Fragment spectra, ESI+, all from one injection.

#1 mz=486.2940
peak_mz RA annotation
486.2948 104 C23H46NNaO6P+ (precursor)
444.2566 70
443.2525 1000 C21H41NaO6P+ loss of C2H5N
425.2425 72 C21H39NaO5P+ loss of C2H7NO
363.2883 57 C21H40NaO3+
195.0028 61 C3H9NaO6P+
176.9921 430 C3H7NaO5P+
145.9974 93 C2H6NNaO3P+
120.9658 28
Assignment: [M+Na]+ of LPE O-18:2, C23H46NO6P. Estimated probability 0.90. RT = 6.5 min

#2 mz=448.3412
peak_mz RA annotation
448.3417 659 C27H46NO4+ (precursor)
157.0500 43 C7H9O4+
147.1171 23 C11H15+
144.1018 69 C7H14NO2+
133.1011 55 C10H13+
121.1012 90 C9H13+
119.0855 73 C9H11+
109.1010 56 C8H13+
107.0854 80 C8H11+
105.0697 61 C8H9+
95.0855 135 C7H11+
93.0698 148 C7H9+
91.0541 73 C7H7+
85.0284 1000 C4H5O2+
83.0856 21 C6H11+
81.0700 155 C6H9+
79.0543 68 C6H7+
69.0703 77 C5H9+
67.0546 118 C5H7+
60.0812 219 C3H10N+
55.0546 45 C4H7+
Assignment: CAR 20:4, C27H45NO4, [M+H]+ (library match). Class: acylcarnitine. RT = 6.4 min

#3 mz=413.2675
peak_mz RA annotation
413.2667 251 C26H37O4+ (precursor)
281.1421 38
271.2050 25
253.1952 26
249.1841 52 C16H25O2+
243.1374 40 C16H19O2+
231.1375 58 C15H19O2+
217.1226 59 C14H17O2+
205.1223 107 C13H17O2+
203.1066 113 C13H15O2+
191.1070 91 C12H15O2+
189.1269 49 C13H17O+
189.0912 83 C12H13O2+
177.1270 45 C12H17O+
177.0911 42 C11H13O2+
166.0947 26
165.0910 1000 C10H13O2+
159.1170 59 C12H15+
149.1321 52 C11H17+
149.0961 83 C10H13O+
147.1167 63 C11H15+
145.1017 36
135.1167 133 C10H15+
133.1011 62 C10H13+
127.0751 71 C7H11O2+
123.1166 55 C9H15+
121.1011 112 C9H13+
119.0855 51 C9H11+
109.1012 91 C8H13+
107.0854 86 C8H11+
105.0699 45 C8H9+
95.0855 148 C7H11+
93.0699 84 C7H9+
85.0648 61 C5H9O+
85.0285 193 C4H5O2+
81.0700 203 C6H9+
Assignment: Ion formula probably C26H37O4+. Estimated probability 0.89. RT = 6.5 min

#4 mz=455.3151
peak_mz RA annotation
437.3022 141
409.3102 304 C28H41O2+ loss of CH2O2
391.2986 73 C28H39O+ loss of CH2O2 + H2O
233.1538 64 C15H21O2+
217.1581 66 C15H21O+
213.1629 62 C16H21+
205.1584 146 C14H21O+
201.1642 126 C15H21+
199.1480 175 C15H19+
191.1434 74 C13H19O+
187.1478 201 C14H19+
185.1326 365 C14H17+
175.1479 150 C13H19+
173.1326 153 C13H17+
165.0909 74 C10H13O2+
161.1322 158 C12H17+
159.1168 203 C12H15+
155.0108 351
149.1324 141 C11H17+
149.0960 1000 C10H13O+
147.1162 153 C11H15+
145.1010 185 C11H13+
135.1164 165 C10H15+
133.1014 137 C10H13+
123.1167 81 C9H15+
121.1012 239 C9H13+
119.0853 228 C9H11+
111.0805 71 C7H11O+
109.1012 192 C8H13+
107.0854 224 C8H11+
105.0697 71 C8H9+
98.9840 87
95.0855 391 C7H11+
83.0492 271 C5H7O+
81.0699 80 C6H9+
55.0547 196 C4H7+
Assignment: Ion formula probably C29H43O4+. Estimated probability 0.86. RT = 6.5 min.
Chance of each structure for C29H42O4 [M+H]+: CC1(C)CCC2(C(=O)O)CCC3C(=CC(=O)C4C3(C)CCC3C(C)(C)C(=O)CCC34C)C2C1 11%; CC1C(=O)CCC2(C)C3=CC(=O)C4C5CC(C)(C)CCC5(C(=O)O)CCC4(C)C3(C)CCC12 4%; not listed 85%

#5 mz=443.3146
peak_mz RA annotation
297.3252 64
205.1225 214 C13H17O2+
192.1558 50
191.1060 383 C12H15O2+
189.1632 69 C14H21+
187.1485 73 C14H19+
177.1637 56 C13H21+
175.1483 63 C13H19+
173.1321 58 C13H17+
166.1553 61
165.0907 212 C10H13O2+
152.0792 61
151.0752 1000 C9H11O2+
150.0991 107
149.1325 78 C11H17+
149.0961 810 C10H13O+
145.1003 55 C11H13+
135.1169 98 C10H15+
135.0795 61 C9H11O+
133.1016 73 C10H13+
123.1166 91 C9H15+
121.1011 121 C9H13+
119.0855 121 C9H11+
109.1013 292 C8H13+
107.0853 120 C8H11+
105.0697 78 C8H9+
97.1009 105 C7H13+
95.0854 302 C7H11+
93.0994 51
93.0699 74 C7H9+
81.0699 103 C6H9+
73.0289 48 C3H5O2+
67.0545 72 C5H7+
58.9017 41
57.9866 45
Assignment: The ion is C28H43O4+. Likely class: Prenol lipids. Estimated probability 1.00. RT = 6.3 min

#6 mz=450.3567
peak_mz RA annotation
450.3582 1000 C27H48NO4+ (precursor)
448.5499 26
386.2651 119
144.1019 40 C7H14NO2+
137.1322 159 C10H17+
123.1165 198 C9H15+
121.1009 32
119.0856 34 C9H11+
109.1012 348 C8H13+
107.0855 56 C8H11+
105.0700 35 C8H9+
95.0855 438 C7H11+
94.8683 23
93.0700 37 C7H9+
85.0285 634 C4H5O2+
83.0856 138 C6H11+
81.0699 767 C6H9+
69.0702 798 C5H9+
67.0545 58 C5H7+
61.0665 27
60.0812 313 C3H10N+
Assignment: The ion is C27H48NO4+. Estimated probability 0.99. RT = 6.5 min

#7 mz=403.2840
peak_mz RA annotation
403.2884 90 C25H39O4+ (precursor)
385.2755 29
372.2593 23
371.2583 510 C24H35O3+ loss of CH4O
367.2620 25
353.2478 259 C24H33O2+ loss of CH6O2
335.2368 153 C24H31O+ loss of CH8O3
326.2570 118
325.2521 1000 C23H33O+ loss of C2H6O3
317.2256 28
307.2411 138 C23H31+ loss of C2H8O4
277.1971 25
245.1545 27
231.1746 87 C16H23O+
229.1582 63 C16H21O+
225.1631 24
213.1636 167 C16H21+
211.1487 97 C16H19+
199.1482 119 C15H19+
197.1325 31
185.1319 31
165.1270 112 C11H17O+
161.1324 85 C12H17+
159.1165 93 C12H15+
157.1009 31
147.1167 658 C11H15+
145.1009 278 C11H13+
133.1010 73 C10H13+
121.1011 53 C9H13+
119.0853 58 C9H11+
109.1010 86 C8H13+
107.0852 70 C8H11+
105.0700 53 C8H9+
95.0853 80 C7H11+
85.0649 27
81.0698 68 C6H9+
Assignment: The ion is C25H39O4+. Likely class: Steroids and steroid derivatives. Estimated probability 1.00. RT = 6.5 min

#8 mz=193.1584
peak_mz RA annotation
193.1585 1000 C13H21O+ (precursor)
176.1518 56
175.1481 839 C13H19+ loss of H2O
169.9903 52
149.1325 164 C11H17+ loss of C2H4O
147.1167 170 C11H15+ loss of C2H6O
146.9742 58
137.0955 58 C9H13O+ loss of C4H8
135.1166 127 C10H15+ loss of C3H6O
135.0439 475
133.1012 378 C10H13+ loss of C3H8O
129.9787 47
123.0802 46 C8H11O+ loss of C5H10
121.1011 125 C9H13+ loss of C4H8O
119.0854 290 C9H11+ loss of C4H10O
111.9683 83
111.0806 62 C7H11O+ loss of C6H10
109.1011 249 C8H13+ loss of C5H8O
107.0854 166 C8H11+ loss of C5H10O
105.0699 148 C8H9+ loss of C5H12O
99.0802 49 C6H11O+ loss of C7H10
97.0646 60 C6H9O+ loss of C7H12
95.0854 474 C7H11+ loss of C6H10O
93.0698 200 C7H9+
91.0542 112 C7H7+
85.0648 43 C5H9O+
83.0856 65 C6H11+
83.0492 38 C5H7O+
81.0700 287 C6H9+
79.0545 69 C6H7+
71.0494 51 C4H7O+
69.0702 56 C5H9+
67.0546 128 C5H7+
58.0656 135
57.0703 34 C4H9+
55.0546 31
Assignment: The ion is C13H21O+. Estimated probability 1.00. RT = 6.5 min

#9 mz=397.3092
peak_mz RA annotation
397.3090 1000 C27H41O2+ (precursor)
379.3025 236
361.2880 64 C27H37+ loss of 2 H2O
309.1808 54
272.2077 57
271.2070 77
255.2099 92 C19H27+
253.1948 54 C19H25+
227.1792 80 C17H23+
215.1786 86 C16H23+
213.1629 86 C16H21+
211.1486 67 C16H19+
201.1628 80 C15H21+
187.1470 94
173.1325 81 C13H17+
161.1324 218 C12H17+
159.1166 71 C12H15+
155.0110 62
149.1323 109 C11H17+
147.1164 108 C11H15+
145.1011 224 C11H13+
135.1164 66 C10H15+
133.1013 174 C10H13+
123.1168 65 C9H15+
123.0439 66 C7H7O2+
121.1007 196 C9H13+
119.0851 75 C9H11+
109.1009 266 C8H13+
107.0854 98 C8H11+
105.0697 104 C8H9+
95.0854 305 C7H11+
93.0698 108 C7H9+
85.0284 380 C4H5O2+
81.0700 312 C6H9+
67.0547 67 C5H7+
60.0812 56
Assignment: The ion is C27H41O2+. Estimated probability 0.91. RT = 6.4 min

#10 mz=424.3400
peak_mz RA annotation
424.3416 412 C25H46NO4+ (precursor)
165.0908 53 C10H13O2+
161.1329 21
144.1017 36
133.1010 21
123.1165 20
121.1010 22
109.1011 34
97.1011 39
95.0854 59 C7H11+
85.0284 1000 C4H5O2+
83.0856 52 C6H11+
81.0700 58 C6H9+
69.0701 89 C5H9+
67.0546 23
60.0812 167 C3H10N+
55.0547 38
Assignment: The ion is C25H46NO4+. Likely class: Fatty Acyls. Estimated probability 1.00. RT = 6.4 min

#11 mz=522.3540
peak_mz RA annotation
522.3523 96 C26H53NO7P+ (precursor)
504.3433 29
481.3244 31
480.3173 33
424.7520 20
253.1603 21
184.0733 1000 C5H15NO4P+
124.9996 47 C2H6O4P+
105.1102 24
104.1070 973 C5H14NO+
86.0964 212 C5H12N+
60.0811 33
Assignment: Lipid: LPC 18:1 (C26H52NO7P, [M+H]+). RT = 6.4 min

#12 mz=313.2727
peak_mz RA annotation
263.2367 445 C18H31O+ loss of CH6O2
245.2260 773 C18H29+ loss of CH8O3
239.2370 75 C16H31O+ loss of C3H6O2
203.1787 72
183.1176 81
179.1435 81
175.1479 97
165.1636 123 C12H21+
163.1473 102 C12H19+
161.1322 273 C12H17+
149.1324 264 C11H17+
147.1165 271 C11H15+
137.1319 98 C10H17+
135.1165 285 C10H15+
133.1007 419 C10H13+
123.1166 327 C9H15+
121.1012 397 C9H13+
119.0853 283 C9H11+
111.1168 124 C8H15+
109.1011 559 C8H13+
107.0853 272 C8H11+
105.0699 93 C8H9+
99.0802 85 C6H11O+
97.1011 729 C7H13+
97.0648 89 C6H9O+
95.0855 1000 C7H11+
93.0698 316 C7H9+
85.1015 80 C6H13+
83.0856 784 C6H11+
81.0699 692 C6H9+
79.0544 83 C6H7+
71.0857 240 C5H11+
69.0702 799 C5H9+
67.0545 343 C5H7+
57.0703 339 C4H9+
55.0547 287 C4H7+
Assignment: The ion is C19H37O3+. Possibly formed in the source. Estimated probability 1.00. RT = 6.3 min

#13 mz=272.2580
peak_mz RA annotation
272.2581 121 C16H34NO2+ (precursor)
255.2319 144
254.2476 41 C16H32NO+ loss of H2O
95.0855 60 C7H11+
85.1014 43 C6H13+
81.0699 42 C6H9+
71.0858 71 C5H11+
69.0702 25 C5H9+
62.0604 1000 C2H8NO+
57.0703 73 C4H9+
Assignment: Putatively Myristoyl Ethanolamide (C16H33NO2, [M+H]+): CCCCCCCCCCCCCC(=O)NCCO Lipid shorthand: NAE 14:0. Chain, branch and double-bond positions are not determined. Belongs to Organic nitrogen compounds > Organonitrogen compounds. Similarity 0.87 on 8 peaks. RT = 6.5 min

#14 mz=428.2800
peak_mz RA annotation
422.4871 53
365.2858 70
364.2847 896 C22H38NO3+ loss of CH4OS
318.2803 51 C21H36NO+
279.1034 89
239.1049 45
202.1676 50
175.1103 52
166.0946 64
166.0534 1000 C5H12NO3S+
161.1325 61 C12H17+
159.1167 76 C12H15+
149.0961 98 C10H13O+
149.0266 223 C5H9O3S+
147.1174 62 C11H15+
135.1166 58 C10H15+
133.1015 72 C10H13+
123.1166 48 C9H15+
121.1008 72 C9H13+
119.0854 43 C9H11+
109.1009 103 C8H13+
107.0857 198 C8H11+
102.0550 58 C4H8NO2+
100.1285 41
95.0856 189 C7H11+
93.0699 75 C7H9+
89.9039 46
81.0700 291 C6H9+
79.0544 47 C6H7+
75.0265 311 C3H7S+
74.0238 379 C2H4NO2+
69.0704 63 C5H9+
67.0547 56 C5H7+
56.0499 260 C3H6N+
Assignment: C23H42NO4S+; most likely C23H41NO4S as [M+H]+. No structure assigned. Likely class: Carboxylic acids and derivatives. Estimated probability 0.94. RT = 6.5 min

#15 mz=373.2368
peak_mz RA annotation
373.2332 205 C23H33O4+ (precursor)
355.2632 349
337.2513 141
309.2572 517
255.1735 58 C18H23O+
231.1378 152 C15H19O2+
227.1798 100 C17H23+
217.1224 56 C14H17O2+
203.1059 102 C13H15O2+
201.1633 118 C15H21+
199.1473 122 C15H19+
191.1064 753 C12H15O2+
189.0909 343 C12H13O2+
185.1324 100 C14H17+
177.0913 237 C11H13O2+
175.0750 120 C11H11O2+
163.0753 63 C10H11O2+
161.1325 177 C12H17+
159.1167 134 C12H15+
151.0753 1000 C9H11O2+
149.1325 169 C11H17+
149.0959 111 C10H13O+
147.1163 118 C11H15+
145.1011 559 C11H13+
135.1166 111 C10H15+
133.1013 164 C10H13+
123.0438 105 C7H7O2+
121.1011 142 C9H13+
119.0850 105 C9H11+
109.1011 135 C8H13+
107.0856 185 C8H11+
105.0698 133 C8H9+
97.1012 60 C7H13+
95.0856 216 C7H11+
93.0698 119 C7H9+
81.0701 190 C6H9+
Assignment: The ion is C23H33O4+. Estimated probability 1.00. RT = 6.4 min

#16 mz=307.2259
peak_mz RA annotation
307.2285 375 C19H31O3+ (precursor)
275.2002 709 C18H27O2+ loss of CH4O
257.1895 118 C18H25O+ loss of CH6O2
219.1746 242 C15H23O+ loss of C4H8O2
203.1426 59 C14H19O+
173.1325 146 C13H17+
159.1168 153 C12H15+
151.1118 175 C10H15O+
149.0962 66 C10H13O+
147.1167 165 C11H15+
145.1014 134 C11H13+
137.0960 1000 C9H13O+
133.1015 253 C10H13+
131.0856 140 C10H11+
123.0802 133 C8H11O+
121.1012 192 C9H13+
119.0854 194 C9H11+
109.1012 190 C8H13+
109.0648 69 C7H9O+
107.0855 176 C8H11+
105.0698 159 C8H9+
98.0601 110
95.0855 286 C7H11+
95.0490 251 C6H7O+
93.0699 307 C7H9+
91.0543 181 C7H7+
85.0648 180 C5H9O+
83.0857 66 C6H11+
81.0700 364 C6H9+
81.0336 69 C5H5O+
79.0543 195 C6H7+
69.0702 178 C5H9+
67.0545 269 C5H7+
57.0705 221 C4H9+
57.0339 66 C3H5O+
55.0546 191 C4H7+
Assignment: The ion is C19H31O3+. Estimated probability 0.96. RT = 6.3 min

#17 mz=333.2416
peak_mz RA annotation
333.2419 225 C21H33O3+ (precursor)
163.0754 50 C10H11O2+
149.0596 42 C9H9O2+
137.0595 27
124.0471 22
123.0439 1000 C7H7O2+
109.1010 21
95.0854 71 C7H11+
93.0698 21
81.0700 80 C6H9+
67.0545 27
Assignment: The ion is C21H33O3+. Estimated probability 0.99. RT = 6.3 min

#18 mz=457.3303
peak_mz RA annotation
439.3174 157
421.3069 152
411.3253 306 C28H43O2+ loss of CH2O2
393.3142 257 C28H41O+ loss of CH2O2 + H2O
245.1536 115
233.1533 153 C15H21O2+
231.1377 211
217.1584 167 C15H21O+
201.1635 157 C15H21+
199.1481 259
193.1587 254 C13H21O+
189.1636 331 C14H21+
187.1484 319 C14H19+
185.1324 289 C14H17+
177.1636 321 C13H21+
175.1480 373 C13H19+
173.1323 303 C13H17+
165.0914 144
163.1480 169 C12H19+
161.1323 294 C12H17+
159.1168 191 C12H15+
149.1323 202 C11H17+
149.0960 1000 C10H13O+
147.1167 277 C11H15+
145.1011 220 C11H13+
135.1167 276 C10H15+
133.1010 198 C10H13+
123.1168 130 C9H15+
121.1011 298 C9H13+
119.0855 325 C9H11+
109.1011 418 C8H13+
107.0854 274 C8H11+
95.0855 523 C7H11+
93.0697 116 C7H9+
81.0700 234 C6H9+
55.0547 131
Assignment: Level 3: related to the [M+H]+ ion of Betulonic acid, C=C(C)C1CCC2(C(=O)O)CCC3(C)C(CCC4C5(C)CCC(=O)C(C)(C)C5CCC43C)C12, with +O -CH2 (+1.9793 Da). 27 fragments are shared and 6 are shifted. That gives C29H44O4 ([M+H]+). The formula is firmer than the structure. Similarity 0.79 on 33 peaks. RT = 6.4 min

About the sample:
Organism: Homo sapiens
Mass spectrometer: Q Exactive
Study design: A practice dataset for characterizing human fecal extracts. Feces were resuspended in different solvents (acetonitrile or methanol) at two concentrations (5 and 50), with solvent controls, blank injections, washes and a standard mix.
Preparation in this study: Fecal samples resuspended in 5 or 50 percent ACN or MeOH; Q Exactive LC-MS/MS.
This injection: material: feces; extract: 50% methanol
Data set: Fecal characterization test dataset
Keywords: feces
